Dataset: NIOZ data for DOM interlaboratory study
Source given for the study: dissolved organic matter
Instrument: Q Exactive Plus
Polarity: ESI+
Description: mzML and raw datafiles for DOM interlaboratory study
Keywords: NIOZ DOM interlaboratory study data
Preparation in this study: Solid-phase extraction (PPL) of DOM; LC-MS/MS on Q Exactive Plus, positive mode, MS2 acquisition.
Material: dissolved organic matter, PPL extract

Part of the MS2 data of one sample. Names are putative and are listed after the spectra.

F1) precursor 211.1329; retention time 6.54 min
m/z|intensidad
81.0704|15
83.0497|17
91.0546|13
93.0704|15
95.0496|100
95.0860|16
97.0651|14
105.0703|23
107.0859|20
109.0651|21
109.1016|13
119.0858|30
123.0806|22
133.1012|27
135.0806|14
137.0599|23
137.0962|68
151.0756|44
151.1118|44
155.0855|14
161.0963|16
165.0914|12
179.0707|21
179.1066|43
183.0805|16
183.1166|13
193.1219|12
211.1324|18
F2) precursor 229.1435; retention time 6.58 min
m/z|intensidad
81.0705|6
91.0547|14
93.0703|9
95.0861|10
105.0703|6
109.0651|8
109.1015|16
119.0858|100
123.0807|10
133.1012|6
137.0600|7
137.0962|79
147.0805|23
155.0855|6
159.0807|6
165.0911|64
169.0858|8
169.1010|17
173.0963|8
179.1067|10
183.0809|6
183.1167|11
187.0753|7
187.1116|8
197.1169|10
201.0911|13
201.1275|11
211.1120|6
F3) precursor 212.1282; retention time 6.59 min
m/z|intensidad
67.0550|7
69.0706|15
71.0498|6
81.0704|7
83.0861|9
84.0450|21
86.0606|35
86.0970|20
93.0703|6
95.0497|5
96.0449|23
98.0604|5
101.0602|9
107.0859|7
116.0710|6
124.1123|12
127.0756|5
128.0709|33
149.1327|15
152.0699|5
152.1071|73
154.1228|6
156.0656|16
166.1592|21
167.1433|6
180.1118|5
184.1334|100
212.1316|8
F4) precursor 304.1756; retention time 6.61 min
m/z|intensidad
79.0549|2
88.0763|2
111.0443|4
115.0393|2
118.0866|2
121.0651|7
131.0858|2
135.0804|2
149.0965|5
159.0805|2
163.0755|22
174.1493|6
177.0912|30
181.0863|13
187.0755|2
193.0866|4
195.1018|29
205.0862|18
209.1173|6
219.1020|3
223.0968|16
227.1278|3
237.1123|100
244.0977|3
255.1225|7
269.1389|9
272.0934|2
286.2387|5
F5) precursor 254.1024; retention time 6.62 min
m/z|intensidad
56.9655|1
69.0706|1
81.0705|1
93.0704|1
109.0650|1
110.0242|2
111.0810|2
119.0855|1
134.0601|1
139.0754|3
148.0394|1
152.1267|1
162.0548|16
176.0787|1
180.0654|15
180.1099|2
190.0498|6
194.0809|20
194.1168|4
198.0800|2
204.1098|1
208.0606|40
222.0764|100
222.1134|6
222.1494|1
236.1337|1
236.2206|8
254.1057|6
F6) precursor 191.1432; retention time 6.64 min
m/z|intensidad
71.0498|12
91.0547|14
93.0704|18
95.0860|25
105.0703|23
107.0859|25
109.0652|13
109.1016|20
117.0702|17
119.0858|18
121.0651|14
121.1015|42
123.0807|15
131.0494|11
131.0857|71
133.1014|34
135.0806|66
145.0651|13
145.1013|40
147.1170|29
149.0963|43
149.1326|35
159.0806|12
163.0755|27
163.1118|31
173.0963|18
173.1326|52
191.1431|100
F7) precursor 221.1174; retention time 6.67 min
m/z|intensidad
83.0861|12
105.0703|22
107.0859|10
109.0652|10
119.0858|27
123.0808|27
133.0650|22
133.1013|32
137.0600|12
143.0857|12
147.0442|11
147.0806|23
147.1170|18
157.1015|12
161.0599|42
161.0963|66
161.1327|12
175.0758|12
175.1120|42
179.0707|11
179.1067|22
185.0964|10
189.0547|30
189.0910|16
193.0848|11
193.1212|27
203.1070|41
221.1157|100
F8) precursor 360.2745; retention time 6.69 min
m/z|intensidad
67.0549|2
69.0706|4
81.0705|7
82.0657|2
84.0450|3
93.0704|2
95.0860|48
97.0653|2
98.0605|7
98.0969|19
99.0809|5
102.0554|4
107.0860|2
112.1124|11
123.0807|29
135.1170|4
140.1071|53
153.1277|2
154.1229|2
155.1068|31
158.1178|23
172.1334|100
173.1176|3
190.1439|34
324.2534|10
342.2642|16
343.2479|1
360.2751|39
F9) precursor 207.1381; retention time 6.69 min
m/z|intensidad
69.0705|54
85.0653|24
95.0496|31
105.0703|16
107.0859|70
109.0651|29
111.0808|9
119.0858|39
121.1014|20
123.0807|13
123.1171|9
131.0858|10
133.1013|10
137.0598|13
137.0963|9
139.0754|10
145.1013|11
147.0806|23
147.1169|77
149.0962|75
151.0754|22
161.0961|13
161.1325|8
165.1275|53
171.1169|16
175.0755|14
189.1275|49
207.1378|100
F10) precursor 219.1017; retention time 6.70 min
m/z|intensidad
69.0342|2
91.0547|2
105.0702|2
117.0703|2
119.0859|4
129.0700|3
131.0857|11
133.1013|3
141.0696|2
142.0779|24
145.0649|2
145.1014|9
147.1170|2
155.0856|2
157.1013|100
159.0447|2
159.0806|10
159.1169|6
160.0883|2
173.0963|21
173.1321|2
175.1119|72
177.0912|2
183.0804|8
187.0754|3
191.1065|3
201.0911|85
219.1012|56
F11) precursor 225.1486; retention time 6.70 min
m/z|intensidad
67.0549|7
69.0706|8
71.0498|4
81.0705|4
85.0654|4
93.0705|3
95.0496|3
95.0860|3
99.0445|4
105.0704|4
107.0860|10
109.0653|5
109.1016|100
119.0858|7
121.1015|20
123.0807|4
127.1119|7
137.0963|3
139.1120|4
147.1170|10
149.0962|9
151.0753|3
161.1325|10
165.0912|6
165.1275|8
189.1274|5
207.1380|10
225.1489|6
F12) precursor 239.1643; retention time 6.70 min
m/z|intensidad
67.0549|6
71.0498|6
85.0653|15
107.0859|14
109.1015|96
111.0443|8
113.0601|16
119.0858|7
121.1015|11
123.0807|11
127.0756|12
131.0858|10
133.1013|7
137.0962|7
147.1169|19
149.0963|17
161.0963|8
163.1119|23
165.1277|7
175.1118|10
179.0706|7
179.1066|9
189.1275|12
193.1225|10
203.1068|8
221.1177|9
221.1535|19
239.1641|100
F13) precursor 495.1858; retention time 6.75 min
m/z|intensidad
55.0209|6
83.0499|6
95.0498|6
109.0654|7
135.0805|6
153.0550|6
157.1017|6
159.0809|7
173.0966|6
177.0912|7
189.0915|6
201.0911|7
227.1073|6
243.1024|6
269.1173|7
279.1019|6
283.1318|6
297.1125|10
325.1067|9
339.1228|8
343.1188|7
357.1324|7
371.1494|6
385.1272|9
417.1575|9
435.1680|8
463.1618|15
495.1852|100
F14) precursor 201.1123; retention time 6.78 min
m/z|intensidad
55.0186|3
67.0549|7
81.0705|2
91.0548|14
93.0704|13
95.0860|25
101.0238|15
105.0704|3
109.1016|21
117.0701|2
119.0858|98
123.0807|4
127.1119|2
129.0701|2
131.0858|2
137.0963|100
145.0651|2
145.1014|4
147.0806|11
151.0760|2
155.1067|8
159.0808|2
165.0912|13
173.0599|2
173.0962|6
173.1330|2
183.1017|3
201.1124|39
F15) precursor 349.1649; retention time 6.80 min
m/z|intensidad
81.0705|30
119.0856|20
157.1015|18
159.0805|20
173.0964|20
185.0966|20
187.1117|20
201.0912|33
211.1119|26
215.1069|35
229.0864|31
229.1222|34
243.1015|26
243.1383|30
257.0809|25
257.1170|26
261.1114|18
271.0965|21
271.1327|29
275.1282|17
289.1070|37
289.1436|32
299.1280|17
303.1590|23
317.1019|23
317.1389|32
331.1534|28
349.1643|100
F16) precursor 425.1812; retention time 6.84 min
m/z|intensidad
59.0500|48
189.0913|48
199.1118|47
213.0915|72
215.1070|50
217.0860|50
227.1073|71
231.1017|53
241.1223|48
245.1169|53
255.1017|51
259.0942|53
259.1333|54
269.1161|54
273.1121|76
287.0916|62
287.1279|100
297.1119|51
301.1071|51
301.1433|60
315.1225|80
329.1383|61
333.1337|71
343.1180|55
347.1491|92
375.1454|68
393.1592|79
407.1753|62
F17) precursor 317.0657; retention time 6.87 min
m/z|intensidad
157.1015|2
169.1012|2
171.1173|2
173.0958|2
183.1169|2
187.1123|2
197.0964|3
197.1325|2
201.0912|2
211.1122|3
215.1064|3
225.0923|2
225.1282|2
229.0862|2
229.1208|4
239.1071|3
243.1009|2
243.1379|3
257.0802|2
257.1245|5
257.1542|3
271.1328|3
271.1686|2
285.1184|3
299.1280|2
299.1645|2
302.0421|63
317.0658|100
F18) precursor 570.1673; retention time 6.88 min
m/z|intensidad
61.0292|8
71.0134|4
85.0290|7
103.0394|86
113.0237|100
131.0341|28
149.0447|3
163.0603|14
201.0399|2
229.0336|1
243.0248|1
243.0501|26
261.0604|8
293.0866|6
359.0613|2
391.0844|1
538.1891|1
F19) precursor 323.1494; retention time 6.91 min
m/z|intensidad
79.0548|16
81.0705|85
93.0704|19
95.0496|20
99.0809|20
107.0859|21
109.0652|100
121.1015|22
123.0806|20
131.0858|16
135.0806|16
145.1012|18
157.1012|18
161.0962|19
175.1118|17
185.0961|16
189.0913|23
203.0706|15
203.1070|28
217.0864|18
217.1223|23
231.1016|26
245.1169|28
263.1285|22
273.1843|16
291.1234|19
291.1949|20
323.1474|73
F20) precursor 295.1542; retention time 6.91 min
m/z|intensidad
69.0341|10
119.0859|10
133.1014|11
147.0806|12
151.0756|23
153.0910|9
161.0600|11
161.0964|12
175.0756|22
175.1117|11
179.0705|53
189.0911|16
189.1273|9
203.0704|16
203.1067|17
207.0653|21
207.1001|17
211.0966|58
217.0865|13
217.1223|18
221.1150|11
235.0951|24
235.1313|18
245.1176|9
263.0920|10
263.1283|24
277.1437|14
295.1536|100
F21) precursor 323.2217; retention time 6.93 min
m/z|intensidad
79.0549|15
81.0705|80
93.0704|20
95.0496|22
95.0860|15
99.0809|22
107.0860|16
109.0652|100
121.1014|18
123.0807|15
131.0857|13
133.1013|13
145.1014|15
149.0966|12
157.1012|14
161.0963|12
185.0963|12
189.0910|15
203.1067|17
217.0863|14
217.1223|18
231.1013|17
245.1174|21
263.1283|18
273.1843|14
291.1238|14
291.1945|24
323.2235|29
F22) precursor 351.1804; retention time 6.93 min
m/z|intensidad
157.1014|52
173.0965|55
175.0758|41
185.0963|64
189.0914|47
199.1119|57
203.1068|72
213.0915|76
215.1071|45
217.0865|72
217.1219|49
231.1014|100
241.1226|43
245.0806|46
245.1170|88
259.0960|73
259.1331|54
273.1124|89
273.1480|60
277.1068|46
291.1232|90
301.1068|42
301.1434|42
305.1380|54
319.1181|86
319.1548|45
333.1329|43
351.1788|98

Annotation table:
F1 (211.1329): Ion C12H19O3+, likely [M+H]+ of C12H18O3; structure open.
F2 (229.1435): Ion C12H21O4+, likely [M+H]+ of C12H20O4; structure open.
F3 (212.1282): Ion formula C11H18NO3+; adduct and structure open. Likely class: Carboxylic acids and derivatives.
F4 (304.1756): Ion C14H26NO6+, likely [M+NH4]+ of C14H22O6; structure open.
F5 (254.1024): Ion formula C12H16NO5+; adduct and structure open.
Possible structures for C12H15NO5 [M+H]+ (probability): 0.08 COC(=O)CCc1c(C=O)[nH]c(C(=O)OC)c1C; 0.05 methyl 2-cyano-5-(2-methoxy-5-oxofuran-2-yl)pentanoate, COC(=O)C(C#N)CCCC1(OC)C=CC(=O)O1; 0.87 other
F6 (191.1432): Ion formula C13H19O+; adduct and structure open.
F7 (221.1174): Unknown.
F8 (360.2745): Ion C19H38NO5+, likely [M+H]+ of C19H37NO5; structure open.
F9 (207.1381): Ion formula C13H19O2+; adduct and structure open.
F10 (219.1017): Ion formula C13H15O3+; adduct and structure open.
F11 (225.1486): Ion C13H21O3+, likely [M+H]+ of C13H20O3; structure open.
F12 (239.1643): Ion formula C14H23O3+; adduct and structure open.
F13 (495.1858): Ion formula C24H31O11+; adduct and structure open.
F14 (201.1123): Ion formula C10H17O4+; adduct and structure open.
F15 (349.1649): Ion formula C19H25O6+; adduct and structure open.
F16 (425.1812): No annotation.
F17 (317.0657): Ion formula C16H13O7+; adduct and structure open.
F18 (570.1673): Ion C21H32NO17+, likely [M+NH4]+ of C21H28O17; structure open. Likely class: Carboxylic acids and derivatives.
F19 (323.1494): Unknown.
F20 (295.1542): Ion C16H23O5+, likely [M+H]+ of C16H22O5; structure open.
F21 (323.2217): Ion formula C19H31O4+; adduct and structure open.
F22 (351.1804): Ion formula C19H27O6+; adduct and structure open.
